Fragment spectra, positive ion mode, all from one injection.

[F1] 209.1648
55.0547 126 C4H7+
82.0651 142 C5H8N+
83.0857 259 C6H11+
100.1120 999 C6H14N+
110.0599 119 C6H8NO+ (C6H13N lost)
127.0866 85 C6H11N2O+ (C6H10 lost)
128.0703 60
139.0863 194 C7H11N2O+ (C5H10 lost)
185.9284 41
203.9370 48
209.1647 794 C12H21N2O+ (precursor)
Annotation: The ion is C12H21N2O+. Estimated probability 1.00. RT 1.2 min.

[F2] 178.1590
58.0655 39 C3H8N+
91.0541 21 C7H7+ (C5H13N lost)
105.0696 18 C8H9+ (C4H11N lost)
119.0490 57
119.0855 47 C9H11+ (C3H9N lost)
121.1012 43 C9H13+ (C3H7N lost)
122.0963 224 C8H12N+ (C4H8 lost)
161.1322 22 C12H17+ (NH3 lost)
178.1589 999 C12H20N+ (precursor)
Annotation: Ion C12H20N+, likely [M+H]+ of C12H19N; structure open. Estimated probability 0.81. RT 2.8 min.

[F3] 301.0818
169.0757 27 C11H9N2+
181.0766 24 C12H9N2+
195.0552 132 C12H7N2O+
209.0703 41 C13H9N2O+ (C2H4O4 lost)
211.0863 371 C13H11N2O+ (C2H2O4 lost)
213.0650 33 C12H9N2O2+ (C3H4O3 lost)
221.0710 34 C14H9N2O+ (CH4O4 lost)
237.0659 32 C14H9N2O2+ (CH2O2 + H2O lost)
239.0814 140 C14H11N2O2+ (CH2O3 lost)
241.0612 57 C13H9N2O3+ (C2H4O2 lost)
255.0768 70 C14H11N2O3+ (CH2O2 lost)
265.0605 115 C15H9N2O3+ (2 H2O lost)
273.0866 573 C14H13N2O4+ (CO lost)
283.0712 379 C15H11N2O4+ (H2O lost)
301.0817 999 C15H13N2O5+ (precursor)
Annotation: Ion C15H13N2O5+, likely [M+H]+ of C15H12N2O5; structure open. Estimated probability 0.98. RT 2.8 min.
Ranked candidates for C15H12N2O5 [M+H]+: O=C(O)CC(O)c1nc(C(=O)O)cc2c1[nH]c1ccccc12 (in silico) (0.19) | O=C(O)c1cc2c([nH]c3ccccc32)c(CC(O)C(=O)O)n1 (in silico) (0.03) | other (0.78)

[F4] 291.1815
114.1026 152 C5H12N3+
115.0865 59 C5H11N2O+
161.0596 999 C10H9O2+
231.1494 58 C14H19N2O+ (CH4N2O lost)
232.1334 65 C14H18NO2+ (CH5N3 lost)
274.1549 117 C15H20N3O2+ (NH3 lost)
291.1813 545 C15H23N4O2+ (precursor)
Annotation: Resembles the [M+H]+ spectrum of Coumaroyl agmatine (NC(N)=NCCCCNC(=O)C=Cc1ccc(O)cc1, m/z 277.1659); the precursor differs by +CH2. That gives C15H22N4O2 ([M+H]+). Suggests one more CH2 (methylated form or homolog). The scaffold is a hypothesis. RT 3.1 min.

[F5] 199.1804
72.0444 49 C3H6NO+
74.0966 999 C4H12N+
83.0857 60 C6H11+
100.0756 359 C5H10NO+ (C6H13N lost)
199.1802 287 C11H23N2O+ (precursor)
Annotation: Ion C11H23N2O+, likely [M+H]+ of C11H22N2O; structure open. Likely class: Organic carbonic acids and derivatives. Estimated probability 0.96. RT 4.3 min.
Ranked candidates for C11H22N2O [M+H]+: 3-cyclohexyl-1,1-diethylurea, CCN(CC)C(=O)NC1CCCCC1 (0.20) | other (0.80)

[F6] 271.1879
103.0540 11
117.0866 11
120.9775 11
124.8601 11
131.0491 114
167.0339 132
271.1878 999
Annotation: No confident match or formula. RT 4.6 min.

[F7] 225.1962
55.0547 27 C4H7+
61.0400 55
83.0856 79 C6H11+
100.1120 496 C6H14N+
143.1179 107 C7H15N2O+ (C6H10 lost)
225.1960 999 C13H25N2O+ (precursor)
Annotation: [M+H]+ of C13H24N2O: Dicyclohexylurea, O=C(NC1CCCCC1)NC1CCCCC1. Likely class: Organic carbonic acids and derivatives. Estimated probability 0.99. RT 4.8 min.
Ranked candidates for C13H24N2O [M+H]+: Dicyclohexylurea, O=C(NC1CCCCC1)NC1CCCCC1 (0.99) | other (0.01)

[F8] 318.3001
56.0498 88 C3H6N+
58.0656 80 C3H8N+
74.0604 98 C3H8NO+
88.0756 131 C4H10NO+
122.0814 53 C4H12NO3+
175.9276 44
270.2790 451 C17H36NO+ (CH4O2 lost)
318.3003 999 C18H40NO3+ (precursor)
Annotation: The ion is C18H40NO3+. Likely class: Organonitrogen compounds. Estimated probability 0.98. RT 5.8 min.

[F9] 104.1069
58.0655 36 C3H8N+ dimethyliminium
60.0812 200 C3H10N+ protonated trimethylamine
62.9294 47
78.9970 19
97.0076 119
99.0030 10
104.1069 999 C5H14NO+ (precursor)
Annotation: [M]+ of C5H14NO: Choline, C[N+](C)(C)CCO. Likely class: Organonitrogen compounds. Estimated probability 0.92. RT 6.0 min.
Ranked candidates for C5H14NO [M]+: Choline, C[N+](C)(C)CCO (0.92) | other (0.08)

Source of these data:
MS platform: Q Exactive
Sample metadata: method: C18 reversed-phase, positive mode, Q Exactive DDA; run type: blank
Project: Earth Microbiome Project - EMP500 - Metabolomics v2 - Q-Exactive
